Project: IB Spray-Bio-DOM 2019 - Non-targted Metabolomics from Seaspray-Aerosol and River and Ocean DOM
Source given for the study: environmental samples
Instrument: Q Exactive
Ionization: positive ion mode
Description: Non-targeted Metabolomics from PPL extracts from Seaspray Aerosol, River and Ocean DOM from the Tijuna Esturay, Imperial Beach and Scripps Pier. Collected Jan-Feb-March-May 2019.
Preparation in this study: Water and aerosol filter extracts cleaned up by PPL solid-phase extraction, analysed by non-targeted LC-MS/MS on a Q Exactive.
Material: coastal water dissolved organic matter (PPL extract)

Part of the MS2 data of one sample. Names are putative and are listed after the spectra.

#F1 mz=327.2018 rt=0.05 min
89.060 (100)(C4H9O2+)  133.086 (56)  177.113 (11)  327.202 (10)(C14H31O8+ (precursor))
#F2 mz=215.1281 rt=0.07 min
79.055 (4)(C6H7+)  81.070 (6)(C6H9+)  83.086 (10)(C6H11+)  93.070 (3)(C7H9+)  95.086 (5)(C7H11+)  97.101 (24)(C7H13+)  99.044 (4)(C5H7O2+)  107.086 (7)(C8H11+)  109.065 (5)(C7H9O+)  109.102 (3)(C8H13+)  113.060 (2)(C6H9O2+)  123.081 (4)(C8H11O+ (loss of C3H8O3))  125.096 (16)(C8H13O+ (loss of C3H6O3))  131.085 (2)(C10H11+ (loss of CH8O4))  137.060 (3)(C8H9O2+ (loss of C3H10O2))  137.096 (2)(C9H13O+ (loss of C2H6O3))  151.075 (4)(C9H11O2+ (loss of C2H8O2))  155.070 (2)(C8H11O3+ (loss of C3H8O))  169.086 (4)(C9H13O3+ (loss of C2H6O))  169.101 (2)  173.096 (3)  179.070 (3)  187.112 (4)  189.113 (4)(C9H17O4+ (loss of C2H2))  197.080 (2)  197.098 (3)  197.116 (3)  215.128 (100)(C11H19O4+ (precursor))
#F3 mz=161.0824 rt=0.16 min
79.029 (10)(C4H3N2+ (loss of C4H6N2))  80.050 (3)  81.045 (3)  92.050 (9)(C6H6N+ (loss of C2H3N3))  93.045 (59)(C5H5N2+ (loss of C3H4N2))  94.053 (3)  95.061 (17)(C5H7N2+ (loss of C3H2N2))  96.045 (21)  105.070 (6)  107.061 (5)(C6H7N2+ (loss of C2H2N2))  108.056 (6)(C5H6N3+ (loss of C3H3N))  110.061 (3)  111.056 (9)  119.061 (17)(C7H7N2+ (loss of CH2N2))  119.086 (4)  120.056 (86)(C6H6N3+ (loss of C2H3N))  121.064 (24)(C6H7N3+•)  133.065 (4)  133.101 (5)  134.071 (18)(C7H8N3+ (loss of HCN))  136.051 (5)  161.083 (100)(C8H9N4+ (precursor))
#F4 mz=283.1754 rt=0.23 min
89.060 (100)(C4H9O2+)  133.086 (45)  177.112 (10)  283.176 (8)(C12H27O7+ (precursor))
#F5 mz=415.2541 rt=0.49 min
87.044 (5)(C4H7O2+)  89.060 (100)(C4H9O2+)  107.070 (3)(C4H11O3+)  133.086 (56)  177.113 (12)
#F6 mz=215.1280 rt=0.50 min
79.055 (3)(C6H7+)  81.070 (4)(C6H9+)  83.049 (2)(C5H7O+)  83.086 (9)(C6H11+)  91.054 (1)(C7H7+)  93.070 (2)(C7H9+)  95.086 (3)(C7H11+)  97.065 (1)(C6H9O+)  97.101 (20)(C7H13+)  99.044 (2)(C5H7O2+)  107.086 (6)(C8H11+)  109.065 (2)(C7H9O+)  109.101 (3)(C8H13+)  111.081 (1)(C7H11O+)  123.081 (2)(C8H11O+ (loss of C3H8O3))  125.096 (17)(C8H13O+ (loss of C3H6O3))  133.101 (2)  135.080 (3)(C9H11O+ (loss of C2H8O3))  137.060 (1)(C8H9O2+ (loss of C3H10O2))  137.096 (1)(C9H13O+ (loss of C2H6O3))  149.941 (4)  150.942 (3)  153.092 (1)(C9H13O2+ (loss of C2H6O2))  155.070 (1)(C8H11O3+ (loss of C3H8O))  179.071 (1)  189.113 (3)(C9H17O4+ (loss of C2H2))  197.118 (3)(C11H17O3+ (loss of H2O))  215.128 (100)(C11H19O4+ (precursor))
#F7 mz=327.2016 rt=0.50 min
87.044 (3)  89.060 (100)(C4H9O2+)  133.086 (56)  177.113 (13)  327.202 (8)(C14H31O8+ (precursor))
#F8 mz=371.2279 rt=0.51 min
87.044 (4)  89.060 (100)(C4H9O2+)  107.070 (3)  133.086 (56)  177.112 (13)  371.227 (4)(C16H35O9+ (precursor))
#F9 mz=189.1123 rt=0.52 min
79.055 (8)(C6H7+)  81.070 (7)(C6H9+)  83.086 (31)(C6H11+)  88.953 (5)  93.070 (6)(C7H9+ (loss of C2H8O4))  97.101 (97)(C7H13+ (loss of C2H4O4))  107.086 (24)(C8H11+ (loss of CH6O4))  111.081 (3)  125.096 (100)(C8H13O+ (loss of CH2O2 + H2O))  135.081 (8)(C9H11O+ (loss of 3 H2O))  143.107 (5)(C8H15O2+ (loss of CH2O2))  153.091 (6)(C9H13O2+ (loss of 2 H2O))  171.102 (6)(C9H15O3+ (loss of H2O))  189.112 (37)(C9H17O4+ (precursor))
#F10 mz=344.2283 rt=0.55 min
87.044 (5)(C4H7O2+)  89.060 (100)(C4H9O2+)  133.086 (70)  177.113 (19)  221.139 (3)  239.150 (4)  283.176 (4)(C12H27O7+ (loss of C2H7NO))  327.202 (37)(C14H31O8+ (loss of NH3))
#F11 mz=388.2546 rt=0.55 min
87.044 (4)  89.060 (100)(C4H9O2+)  133.086 (74)  177.112 (21)  283.176 (4)(C12H27O7+)  327.202 (4)  371.228 (29)(C16H35O9+ (loss of NH3))
#F12 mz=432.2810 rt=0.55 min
87.045 (7)(C4H7O2+)  89.060 (100)(C4H9O2+)  133.086 (66)  177.112 (20)  218.984 (5)  258.964 (4)  362.915 (3)  415.255 (19)(C18H39O10+ (loss of NH3))
#F13 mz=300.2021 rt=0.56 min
89.060 (100)(C4H9O2+)  107.071 (3)  133.086 (61)  177.113 (19)  190.989 (3)  195.123 (3)  239.149 (5)(C10H23O6+ (loss of C2H7NO))  240.954 (8)  253.932 (7)  258.964 (41)  276.972 (8)  283.176 (47)(C12H27O7+ (loss of NH3))  294.940 (4)
#F14 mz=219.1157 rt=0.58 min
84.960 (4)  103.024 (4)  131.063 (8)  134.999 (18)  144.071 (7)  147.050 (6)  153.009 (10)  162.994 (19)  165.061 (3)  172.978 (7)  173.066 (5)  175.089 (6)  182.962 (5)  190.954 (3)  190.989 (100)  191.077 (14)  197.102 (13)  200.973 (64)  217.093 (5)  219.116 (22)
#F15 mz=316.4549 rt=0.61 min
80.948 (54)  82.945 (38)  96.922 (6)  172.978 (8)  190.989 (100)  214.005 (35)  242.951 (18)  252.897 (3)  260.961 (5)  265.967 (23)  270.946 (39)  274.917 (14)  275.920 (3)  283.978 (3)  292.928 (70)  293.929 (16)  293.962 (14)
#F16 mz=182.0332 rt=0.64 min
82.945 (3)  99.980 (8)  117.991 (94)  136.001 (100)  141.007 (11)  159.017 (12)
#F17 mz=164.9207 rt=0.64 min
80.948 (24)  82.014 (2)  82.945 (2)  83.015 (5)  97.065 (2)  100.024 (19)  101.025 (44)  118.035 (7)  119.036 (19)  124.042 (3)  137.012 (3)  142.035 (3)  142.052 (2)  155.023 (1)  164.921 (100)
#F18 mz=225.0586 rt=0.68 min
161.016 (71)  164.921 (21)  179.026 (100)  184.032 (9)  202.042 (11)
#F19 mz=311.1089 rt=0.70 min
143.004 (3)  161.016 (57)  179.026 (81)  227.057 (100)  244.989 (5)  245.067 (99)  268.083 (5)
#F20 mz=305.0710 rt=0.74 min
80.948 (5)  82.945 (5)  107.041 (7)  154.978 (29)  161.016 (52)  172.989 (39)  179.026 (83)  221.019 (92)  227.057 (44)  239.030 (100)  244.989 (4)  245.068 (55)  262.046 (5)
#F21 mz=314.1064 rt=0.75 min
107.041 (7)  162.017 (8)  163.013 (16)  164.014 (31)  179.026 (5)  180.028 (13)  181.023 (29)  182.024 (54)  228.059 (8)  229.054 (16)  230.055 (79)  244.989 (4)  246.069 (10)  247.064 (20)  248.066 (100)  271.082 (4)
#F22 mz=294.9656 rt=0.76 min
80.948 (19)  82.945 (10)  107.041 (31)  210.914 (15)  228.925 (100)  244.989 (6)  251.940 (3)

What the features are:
F1 (327.2018): heptaethylene glycol, OCCOCCOCCOCCOCCOCCOCCO; C14H30O8, [M+H]+. No standard was run. Likely class: Organooxygen compounds.
Chance of each structure for C14H30O8 [M+H]+: 0.98 heptaethylene glycol, OCCOCCOCCOCCOCCOCCOCCO; 0.02 not listed
F2 (215.1281): The ion is C11H19O4+.
F3 (161.0824): The ion is C8H9N4+. Confidence 0.97.
F4 (283.1754): [M+H]+ of Hexaethylene glycol (C12H26O7); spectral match. O(CCOCCO)CCOCCOCCOCCO
F5 (415.2541): Level 3: C18H38O10 | [M+H]+ | Nonaethylene glycol or isomer | OCCOCCOCCOCCOCCOCCOCCOCCOCCO. (Organic oxygen compounds > Organooxygen compounds)
F6 (215.1280): The ion is C11H19O4+. Confidence 1.00.
F7 (327.2016): The ion is C14H31O8+. Likely class: Organooxygen compounds. Confidence 1.00.
F8 (371.2279): The ion is C16H35O9+. Confidence 0.99.
F9 (189.1123): Ion C9H17O4+, likely [M+H]+ of C9H16O4; structure open. Likely class: Fatty Acyls. Confidence 0.95.
Chance of each structure for C9H16O4 [M+H]+: 0.25 Azelaic acid, O=C(O)CCCCCCCC(=O)O; 0.03 3-ethylheptanedioic acid, CCC(CCCC(=O)O)CC(=O)O; 0.03 3,4-dimethylheptanedioic acid, CC(CCC(=O)O)C(C)CC(=O)O; 0.69 not listed
F10 (344.2283): [M+NH4]+ of C14H30O8: heptaethylene glycol, OCCOCCOCCOCCOCCOCCOCCO, or an isomer much like it. Confidence 0.98.
Chance of each structure for C14H30O8 [M+NH4]+: 0.48 heptaethylene glycol, OCCOCCOCCOCCOCCOCCOCCO; 0.52 not listed
F11 (388.2546): [M+NH4]+ of C16H34O9: Octaethylene glycol, OCCOCCOCCOCCOCCOCCOCCOCCO, or an isomer much like it.
Chance of each structure for C16H34O9 [M+NH4]+: 0.46 Octaethylene glycol, OCCOCCOCCOCCOCCOCCOCCOCCO; 0.54 not listed
F12 (432.2810): [M+NH4]+ of C18H38O10: Nonaethylene glycol, OCCOCCOCCOCCOCCOCCOCCOCCOCCO, or an isomer much like it. Confidence 0.94.
Chance of each structure for C18H38O10 [M+NH4]+: 0.44 Nonaethylene glycol, OCCOCCOCCOCCOCCOCCOCCOCCOCCO; 0.56 not listed
F13 (300.2021): [M+NH4]+ of C12H26O7: Hexaethylene glycol, OCCOCCOCCOCCOCCOCCO, or an isomer much like it. Likely class: Organooxygen compounds.
Chance of each structure for C12H26O7 [M+NH4]+: 0.46 Hexaethylene glycol, OCCOCCOCCOCCOCCOCCO; 0.54 not listed
F14 (219.1157): No confident match or formula.
F15 (316.4549): No confident match or formula.
F16 (182.0332): Not annotated.
F17 (164.9207): Unknown.
F18 (225.0586): No confident match or formula.
F19 (311.1089): No annotation.
F20 (305.0710): No confident match or formula.
F21 (314.1064): Unassigned.
F22 (294.9656): No annotation.
